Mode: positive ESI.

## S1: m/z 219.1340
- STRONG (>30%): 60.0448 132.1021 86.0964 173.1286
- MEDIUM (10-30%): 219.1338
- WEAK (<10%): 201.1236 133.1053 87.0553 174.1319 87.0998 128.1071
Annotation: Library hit: Serylleucine; C9H18N2O4; [M+H]+; CC(C)CC(NC(=O)C(N)CO)C(=O)O. Stereochemistry is not determined. tR 0.6 min.
Peaks: 60.0448: C2H6NO+ | 86.0964: C5H12N+ | 87.0553: C3H7N2O+ | 128.1071: C7H14NO+ (loss of C2H5NO3) | 132.1021: C6H14NO2+ (loss of C3H5NO2) | 173.1286: C8H17N2O2+ (loss of CH2O2) | 201.1236: C9H17N2O3+ (loss of H2O) | 219.1338: C9H19N2O4+ precursor

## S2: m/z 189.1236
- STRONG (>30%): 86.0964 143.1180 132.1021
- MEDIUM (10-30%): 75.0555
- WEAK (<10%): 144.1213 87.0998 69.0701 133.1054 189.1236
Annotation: Ion C8H17N2O3+, likely [M+H]+ of C8H16N2O3; structure open. tR 0.6 min.
Peaks: 75.0555: C2H7N2O+ | 86.0964: C5H12N+ | 132.1021: C6H14NO2+ (loss of C2H3NO) | 143.1180: C7H15N2O+ (loss of CH2O2) | 189.1236: C8H17N2O3+ precursor
Possible structures for C8H16N2O3 [M+H]+ (probability): Gly-Ile, CCC(C)C(NC(=O)CN)C(=O)O: 15% | Gly-Leu, CC(C)CC(NC(=O)CN)C(=O)O: 12% | something else: 73%

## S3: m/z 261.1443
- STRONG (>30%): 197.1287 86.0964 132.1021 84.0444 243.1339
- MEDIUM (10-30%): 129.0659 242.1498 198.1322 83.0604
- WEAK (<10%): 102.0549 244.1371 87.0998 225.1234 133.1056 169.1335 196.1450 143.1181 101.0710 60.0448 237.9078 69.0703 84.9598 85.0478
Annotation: Ion C11H21N2O5+, likely [M+H]+ of C11H20N2O5; structure open. tR 0.6 min.
Peaks: 83.0604: C4H7N2+ | 84.0444: C4H6NO+ | 86.0964: C5H12N+ | 102.0549: C4H8NO2+ | 129.0659: C5H9N2O2+ | 132.1021: C6H14NO2+ | 197.1287: C10H17N2O2+ (loss of CH2O2 + H2O) | 225.1234: C11H17N2O3+ (loss of 2 H2O) | 243.1339: C11H19N2O4+ (loss of H2O)
Possible structures for C11H20N2O5 [M+H]+ (probability): glutamylisoleucine, CCC(C)C(NC(=O)C(N)CCC(=O)O)C(=O)O: 43% | Glu-Leu, CC(C)CC(NC(=O)C(N)CCC(=O)O)C(=O)O: 3% | gamma-Glu-Ile, CCC(C)C(NC(=O)CCC(N)C(=O)O)C(=O)O: 3% | something else: 51%

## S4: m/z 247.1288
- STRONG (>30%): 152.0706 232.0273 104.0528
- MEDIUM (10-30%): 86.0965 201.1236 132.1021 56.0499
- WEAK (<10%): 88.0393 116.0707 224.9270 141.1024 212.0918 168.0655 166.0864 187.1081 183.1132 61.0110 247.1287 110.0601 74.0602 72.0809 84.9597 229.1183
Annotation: Ion C10H19N2O5+, likely [M+H]+ of C10H18N2O5; structure open. tR 0.6 min.
Peaks: 56.0499: C3H6N+ | 86.0965: C5H12N+ | 88.0393: C3H6NO2+ | 116.0707: C5H10NO2+ | 132.1021: C6H14NO2+ | 141.1024: C7H13N2O+ | 152.0706: C8H10NO2+ (loss of C2H9NO3) | 166.0864: C9H12NO2+ (loss of CH7NO3) | 168.0655: C8H10NO3+ (loss of C2H9NO2) | 183.1132: C9H15N2O2+ (loss of CH2O2 + H2O) | 187.1081: C8H15N2O3+ (loss of C2H4O2) | 201.1236: C9H17N2O3+ (loss of CH2O2) | 212.0918: C10H14NO4+ (loss of H2O + NH3) | 247.1287: C10H19N2O5+ precursor
Possible structures for C10H18N2O5 [M+H]+ (probability): Asp-Ile, CCC(C)C(NC(=O)C(N)CC(=O)O)C(=O)O: 14% | aspartylleucine, CC(C)CC(NC(=O)C(N)CC(=O)O)C(=O)O: 5% | something else: 81%

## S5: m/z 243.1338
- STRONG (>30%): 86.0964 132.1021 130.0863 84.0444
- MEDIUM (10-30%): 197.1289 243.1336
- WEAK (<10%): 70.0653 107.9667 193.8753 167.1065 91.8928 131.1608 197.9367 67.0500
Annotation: Composition C11H19N2O4+; not identified further. tR 2.4 min.
Peaks: 70.0653: C4H8N+ | 84.0444: C4H6NO+ | 86.0964: C5H12N+ | 130.0863: C6H12NO2+ | 132.1021: C6H14NO2+ | 167.1065: C10H15O2+ (loss of CH4N2O2) | 197.1289: C10H17N2O2+ (loss of CH2O2) | 243.1336: C11H19N2O4+ precursor
Possible structures (probability): Pyroglutamylleucine, CC(C)CC(NC(=O)C1CCC(=O)N1)C(=O)O as [M+H]+: 22% | CC(C)CC1NC(=O)C(CCC(=O)O)NC1=O as [M+H]+: 11% | Glu-Leu, CC(C)CC(NC(=O)C(N)CCC(=O)O)C(=O)O as [M+H-H2O]+: 6% | PyroglutamylIsoleucine, CCC(C)C(NC(=O)C1CCC(=O)N1)C(=O)O as [M+H]+: 4% | something else: 57%

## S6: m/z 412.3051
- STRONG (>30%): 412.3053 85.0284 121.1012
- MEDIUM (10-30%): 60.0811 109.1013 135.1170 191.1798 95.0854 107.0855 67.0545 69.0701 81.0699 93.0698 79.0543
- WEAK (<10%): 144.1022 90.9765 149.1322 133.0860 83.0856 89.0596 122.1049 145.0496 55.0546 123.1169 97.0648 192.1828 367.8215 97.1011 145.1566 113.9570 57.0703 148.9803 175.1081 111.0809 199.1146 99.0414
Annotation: Lipid: CAR 16:2;O (C23H41NO5, [M+H]+). tR 4.7 min.
Peaks: 55.0546: C4H7+ | 57.0703: C4H9+ | 60.0811: C3H10N+ | 67.0545: C5H7+ | 69.0701: C5H9+ | 79.0543: C6H7+ | 81.0699: C6H9+ | 83.0856: C6H11+ | 85.0284: C4H5O2+ | 93.0698: C7H9+ | 95.0854: C7H11+ | 97.0648: C6H9O+ | 97.1011: C7H13+ | 107.0855: C8H11+ | 109.1013: C8H13+ | 111.0809: C7H11O+ | 121.1012: C9H13+ | 123.1169: C9H15+ | 135.1170: C10H15+ | 144.1022: C7H14NO2+ | 145.0496: C6H9O4+ | 149.1322: C11H17+ | 191.1798: C14H23+ | 412.3053: C23H42NO5+ precursor

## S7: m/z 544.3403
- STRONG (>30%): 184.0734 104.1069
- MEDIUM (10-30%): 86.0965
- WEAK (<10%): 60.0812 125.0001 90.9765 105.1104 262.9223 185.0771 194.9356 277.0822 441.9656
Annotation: lysophosphatidylcholine; LPC 20:4; C28H50NO7P; [M+H]+. Double-bond position and branching are not determined. tR 5.1 min.
Peaks: 60.0812: C3H10N+ | 86.0965: C5H12N+ | 104.1069: C5H14NO+ | 125.0001: C2H6O4P+ | 184.0734: C5H15NO4P+

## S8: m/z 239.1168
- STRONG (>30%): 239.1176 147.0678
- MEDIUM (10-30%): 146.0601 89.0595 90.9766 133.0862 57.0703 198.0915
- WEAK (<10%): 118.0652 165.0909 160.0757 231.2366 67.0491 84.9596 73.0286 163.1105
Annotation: Composition C15H15N2O+; not identified further. Possibly formed in the source. tR 5.3 min.
Peaks: 57.0703: C4H9+ | 118.0652: C8H8N+ | 146.0601: C9H8NO+ (loss of C6H7N) | 147.0678: C9H9NO+• | 160.0757: C10H10NO+ (loss of C5H5N) | 198.0915: C13H12NO+ (loss of C2H3N) | 239.1176: C15H15N2O+ precursor

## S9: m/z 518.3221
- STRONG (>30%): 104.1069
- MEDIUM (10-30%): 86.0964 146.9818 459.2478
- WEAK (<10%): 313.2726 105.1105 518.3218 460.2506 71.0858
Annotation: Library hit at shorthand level: LPC 16:0 | C24H50NO7P | [M+Na]+. Branching and the place of the chain on the backbone are not determined. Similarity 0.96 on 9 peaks. tR 5.4 min.
Peaks: 71.0858: C5H11+ | 86.0964: C5H12N+ | 104.1069: C5H14NO+ | 146.9818: C2H5NaO4P+ | 459.2478: C21H41NaO7P+ (loss of C3H9N) | 518.3218: C24H50NNaO7P+ precursor

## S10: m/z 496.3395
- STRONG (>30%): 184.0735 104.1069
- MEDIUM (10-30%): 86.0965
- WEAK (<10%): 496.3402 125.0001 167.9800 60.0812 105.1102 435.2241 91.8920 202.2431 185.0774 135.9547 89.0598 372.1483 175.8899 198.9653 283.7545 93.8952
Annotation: [M+H]+ of LPC 16:0, C24H50NO7P (rule-based lipid annotation). tR 5.6 min.
Peaks: 60.0812: C3H10N+ | 86.0965: C5H12N+ | 104.1069: C5H14NO+ | 125.0001: C2H6O4P+ | 184.0735: C5H15NO4P+ | 496.3402: C24H51NO7P+ precursor

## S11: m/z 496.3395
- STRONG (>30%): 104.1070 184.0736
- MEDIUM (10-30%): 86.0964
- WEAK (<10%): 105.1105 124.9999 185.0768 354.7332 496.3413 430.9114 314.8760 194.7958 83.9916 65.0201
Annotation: Level 3: LPC 16:0 | C24H50NO7P | [M+H]+. tR 5.8 min.
Peaks: 86.0964: C5H12N+ | 104.1070: C5H14NO+ | 124.9999: C2H6O4P+ | 184.0736: C5H15NO4P+ | 496.3413: C24H51NO7P+ precursor

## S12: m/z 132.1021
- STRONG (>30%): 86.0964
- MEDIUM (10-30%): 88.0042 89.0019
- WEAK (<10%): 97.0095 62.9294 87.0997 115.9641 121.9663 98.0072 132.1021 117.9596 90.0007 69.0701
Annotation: Ion C6H14NO2+, likely [M+H]+ of C6H13NO2; structure open. Class: Carboxylic acids and derivatives. tR 6.1 min.
Peaks: 86.0964: C5H12N+ (loss of CH2O2) | 132.1021: C6H14NO2+ precursor
Possible structures for C6H13NO2 [M+H]+ (probability): Leucine, CC(C)CC(N)C(=O)O: 13% | Isoleucine, CCC(C)C(N)C(=O)O: 6% | Norleucine, CCCCC(N)C(=O)O: 4% | something else: 77%

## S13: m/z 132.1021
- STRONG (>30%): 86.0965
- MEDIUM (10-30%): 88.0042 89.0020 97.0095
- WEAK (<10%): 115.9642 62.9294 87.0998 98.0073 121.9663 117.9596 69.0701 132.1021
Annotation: Ion C6H14NO2+, likely [M+H]+ of C6H13NO2; structure open. tR 6.3 min.
Peaks: 86.0965: C5H12N+ (loss of CH2O2) | 132.1021: C6H14NO2+ precursor
Possible structures for C6H13NO2 [M+H]+ (probability): Leucine, CC(C)CC(N)C(=O)O: 13% | Isoleucine, CCC(C)C(N)C(=O)O: 6% | Norleucine, CCCCC(N)C(=O)O: 4% | something else: 77%

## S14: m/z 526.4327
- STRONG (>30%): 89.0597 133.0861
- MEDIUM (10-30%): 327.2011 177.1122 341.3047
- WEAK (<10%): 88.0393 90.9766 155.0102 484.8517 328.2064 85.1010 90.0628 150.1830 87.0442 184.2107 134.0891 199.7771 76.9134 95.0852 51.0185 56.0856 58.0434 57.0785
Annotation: Ion C27H60NO8+, likely [M+NH4]+ of C27H56O8; structure open. tR 6.4 min.
Peaks: 85.1010: C6H13+ | 87.0442: C4H7O2+ | 327.2011: C14H31O8+
Possible structures for C27H56O8 [M+NH4]+ (probability): CCCCCCCCCCCCCOCCOCCOCCOCCOCCOCCOCCO: 19% | CCCCCCCCCCCC(C)OCCOCCOCCOCCOCCOCCOCCO (in silico): 10% | something else: 71%

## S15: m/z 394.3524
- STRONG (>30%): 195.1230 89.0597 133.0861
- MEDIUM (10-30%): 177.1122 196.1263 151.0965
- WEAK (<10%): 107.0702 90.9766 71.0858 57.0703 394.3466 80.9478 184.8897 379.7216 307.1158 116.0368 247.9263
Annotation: Ion C21H48NO5+, likely [M+NH4]+ of C21H44O5; structure open. Class: Organooxygen compounds. tR 6.5 min.
Peaks: 107.0702: C4H11O3+ | 151.0965: C6H15O4+ | 195.1230: C8H19O5+
Possible structures for C21H44O5 [M+NH4]+ (probability): 2-[2-[2-(2-tridecoxyethoxy)ethoxy]ethoxy]ethanol, CCCCCCCCCCCCCOCCOCCOCCOCCO: 13% | 2-[2-[2-(2-tridecan-7-yloxyethoxy)ethoxy]ethoxy]ethanol, CCCCCCC(CCCCCC)OCCOCCOCCOCCO: 6% | CCCCCCCCCCCC(C)OCCOCCOCCOCCO (in silico): 4% | something else: 77%

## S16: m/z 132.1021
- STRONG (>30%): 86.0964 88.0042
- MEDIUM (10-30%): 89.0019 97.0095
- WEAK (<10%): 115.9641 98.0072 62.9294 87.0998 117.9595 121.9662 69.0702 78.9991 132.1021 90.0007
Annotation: Ion C6H14NO2+, likely [M+H]+ of C6H13NO2; structure open. tR 6.5 min.
Peaks: 86.0964: C5H12N+ (loss of CH2O2) | 132.1021: C6H14NO2+ precursor
Possible structures for C6H13NO2 [M+H]+ (probability): Leucine, CC(C)CC(N)C(=O)O: 13% | Isoleucine, CCC(C)C(N)C(=O)O: 6% | Norleucine, CCCCC(N)C(=O)O: 4% | something else: 77%

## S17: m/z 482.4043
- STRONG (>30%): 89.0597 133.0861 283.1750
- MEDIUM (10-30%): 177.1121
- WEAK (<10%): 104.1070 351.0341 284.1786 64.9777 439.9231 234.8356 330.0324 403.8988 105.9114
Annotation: Ion C25H56NO7+, likely [M+NH4]+ of C25H52O7; structure open. tR 6.5 min.
Peaks: 283.1750: C12H27O7+
Possible structures for C25H52O7 [M+NH4]+ (probability): CCCCCCCCCCCCCOCCOCCOCCOCCOCCOCCO: 28% | CCCCCCCCCCCC(C)OCCOCCOCCOCCOCCOCCO (in silico): 6% | something else: 66%

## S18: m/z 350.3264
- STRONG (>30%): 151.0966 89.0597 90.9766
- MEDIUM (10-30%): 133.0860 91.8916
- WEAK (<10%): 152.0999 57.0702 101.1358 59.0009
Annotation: Ion C19H44NO4+, likely [M+NH4]+ of C19H40O4; structure open. Class: Organooxygen compounds. tR 6.6 min.
Peaks: 57.0702: C4H9+ | 151.0966: C6H15O4+
Possible structures for C19H40O4 [M+NH4]+ (probability): 2-[2-(2-tridecoxyethoxy)ethoxy]ethanol, CCCCCCCCCCCCCOCCOCCOCCO: 50% | 2-[2-(2-tridecan-2-yloxyethoxy)ethoxy]ethanol, CCCCCCCCCCCC(C)OCCOCCOCCO: 9% | something else: 41%

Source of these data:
Source: Homo sapiens
Mass spectrometer: Q Exactive
Preparation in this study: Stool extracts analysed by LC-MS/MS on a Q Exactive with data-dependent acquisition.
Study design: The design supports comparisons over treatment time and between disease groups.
Sample: time: week 0; material: feces; clinical group: Crohn's disease
Project: Untargeted Metabolomics Samples UCSD
Accession: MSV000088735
